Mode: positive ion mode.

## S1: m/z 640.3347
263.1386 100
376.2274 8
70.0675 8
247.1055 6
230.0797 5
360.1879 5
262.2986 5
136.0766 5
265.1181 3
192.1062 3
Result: C33H46N5O8+; most likely C33H45N5O8 as [M+H]+. No structure assigned. Retention time: 15.3 min.
Annotated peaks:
- 376.2274 C25H30NO2+
- 360.1879 C14H26N5O6+
- 247.1055 C8H15N4O5+
- 136.0766 C8H10NO+

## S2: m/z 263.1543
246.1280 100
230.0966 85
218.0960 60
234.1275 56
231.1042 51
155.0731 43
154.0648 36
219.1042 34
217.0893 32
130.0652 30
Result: C18H19N2+; most likely C18H18N2 as [M+H]+. No structure assigned. Retention time: 15.5 min.
Annotated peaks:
- 246.1280 C18H16N+
- 234.1275 C17H16N+
- 231.1042 C17H13N+•
- 219.1042 C16H13N+•
- 218.0960 C16H12N+
- 217.0893 C16H11N+•
- 155.0731 C11H9N+•
- 154.0648 C11H8N+
- 130.0652 C9H8N+

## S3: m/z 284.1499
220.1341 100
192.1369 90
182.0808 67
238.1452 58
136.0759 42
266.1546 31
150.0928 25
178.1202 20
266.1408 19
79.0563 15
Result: Ion C14H22NO5+; neutral C14H21NO5, RDBE 5; structure open. Retention time: 15.6 min.
Annotated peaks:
- 266.1408 C14H20NO4+
- 238.1452 C13H20NO3+
- 220.1341 C13H18NO2+
- 182.0808 C9H12NO3+
- 150.0928 C9H12NO+
- 136.0759 C8H10NO+

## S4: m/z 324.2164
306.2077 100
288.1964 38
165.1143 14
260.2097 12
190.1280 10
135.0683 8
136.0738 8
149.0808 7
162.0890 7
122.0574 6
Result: C18H30NO4+; most likely C18H29NO4 as [M+H]+. No structure assigned. Retention time: 15.7 min.
Annotated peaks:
- 306.2077 C18H28NO3+
- 288.1964 C18H26NO2+
- 165.1143 C10H15NO+•
- 149.0808 C6H13O4+

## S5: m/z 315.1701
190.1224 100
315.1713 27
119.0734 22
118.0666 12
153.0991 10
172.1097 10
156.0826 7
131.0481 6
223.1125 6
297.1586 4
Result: C18H23N2O3+; most likely C18H22N2O3 as [M+H]+. No structure assigned. Retention time: 15.8 min.
Annotated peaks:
- 315.1713 C18H23N2O3+ precursor
- 297.1586 C18H21N2O2+
- 223.1125 C16H15O+
- 190.1224 C12H16NO+
- 119.0734 C8H9N+•
- 118.0666 C8H8N+

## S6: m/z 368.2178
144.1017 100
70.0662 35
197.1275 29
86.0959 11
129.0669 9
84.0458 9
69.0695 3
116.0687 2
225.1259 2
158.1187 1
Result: C18H30N3O5+; most likely C18H29N3O5 as [M+H]+. No structure assigned. Likely class: Carboxylic acids and derivatives. Retention time: 15.8 min.
Structure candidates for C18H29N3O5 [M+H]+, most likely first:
- CCOC(=O)C1CCCN1C(=O)C(NC(=O)C1CCC(=O)N1)C(C)CC (in silico) 0.10
- not listed 0.90
Annotated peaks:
- 144.1017 C7H14NO2+
- 129.0669 C5H9N2O2+
- 86.0959 C5H12N+
- 70.0662 C4H8N+

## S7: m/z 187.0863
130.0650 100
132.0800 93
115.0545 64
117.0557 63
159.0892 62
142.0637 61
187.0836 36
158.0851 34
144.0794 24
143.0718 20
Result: Neutral formula C11H10N2O ([M+H]+); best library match Oxonoreleagnine, SMILES O=C1NCCc2c1[nH]c1ccccc21. (Organoheterocyclic compounds > Indoles and derivatives). Retention time: 15.8 min.
Annotated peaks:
- 132.0800 C9H10N+
- 130.0650 C9H8N+ indolylmethyl (quinolinium)
- 115.0545 C9H7+

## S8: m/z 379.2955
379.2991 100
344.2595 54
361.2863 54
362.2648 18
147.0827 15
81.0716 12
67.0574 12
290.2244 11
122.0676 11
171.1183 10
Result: Ion formula C22H39N2O3+; adduct and structure open. Retention time: 15.8 min.
Annotated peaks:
- 379.2991 C22H39N2O3+ precursor
- 361.2863 C22H37N2O2+
- 344.2595 C22H34NO2+
- 290.2244 C19H30O2+•
- 171.1183 C13H15+

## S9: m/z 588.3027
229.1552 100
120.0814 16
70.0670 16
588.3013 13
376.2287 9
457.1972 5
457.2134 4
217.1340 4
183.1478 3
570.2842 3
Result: C29H42N5O8+; most likely C29H41N5O8 as [M+H]+. No structure assigned. Retention time: 15.9 min.
Annotated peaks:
- 588.3013 C29H42N5O8+ precursor
- 457.2134 C28H29N2O4+
- 457.1972 C24H29N2O7+
- 376.2287 C25H30NO2+
- 229.1552 C11H21N2O3+
- 120.0814 C8H10N+

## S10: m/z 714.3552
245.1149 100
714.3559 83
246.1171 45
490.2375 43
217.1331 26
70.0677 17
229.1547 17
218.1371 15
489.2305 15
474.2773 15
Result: C39H46F2N7O4+ fits the precursor and fragments; [M+H]+ of C39H45F2N7O4. Structure not assigned. Retention time: 15.9 min.
Annotated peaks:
- 714.3559 C39H46F2N7O4+ precursor
- 229.1547 C11H21N2O3+
- 217.1331 C13H17N2O+

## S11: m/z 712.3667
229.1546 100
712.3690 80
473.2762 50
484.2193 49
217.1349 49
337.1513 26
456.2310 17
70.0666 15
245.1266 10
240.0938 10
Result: C35H50N7O9+; most likely C35H49N7O9 as [M+H]+. No structure assigned. Likely class: Polypeptides. Retention time: 15.9 min.
Annotated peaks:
- 712.3690 C35H50N7O9+ precursor
- 240.0938 C5H14N5O6+
- 229.1546 C11H21N2O3+
- 217.1349 C13H17N2O+

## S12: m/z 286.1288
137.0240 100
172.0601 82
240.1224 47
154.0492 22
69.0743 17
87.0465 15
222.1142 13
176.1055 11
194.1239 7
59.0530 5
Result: C13H20NO6+; most likely C13H19NO6 as [M+H]+. No structure assigned. Retention time: 16.0 min.
Annotated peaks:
- 240.1224 C12H18NO4+
- 222.1142 C12H16NO3+
- 172.0601 C7H10NO4+
- 154.0492 C7H8NO3+
- 137.0240 C7H5O3+

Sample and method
Source given for the study: vinegar
MS platform: Agilent 5977B,  TripleTOF5600
Sample: material: commercial vinegar
Project: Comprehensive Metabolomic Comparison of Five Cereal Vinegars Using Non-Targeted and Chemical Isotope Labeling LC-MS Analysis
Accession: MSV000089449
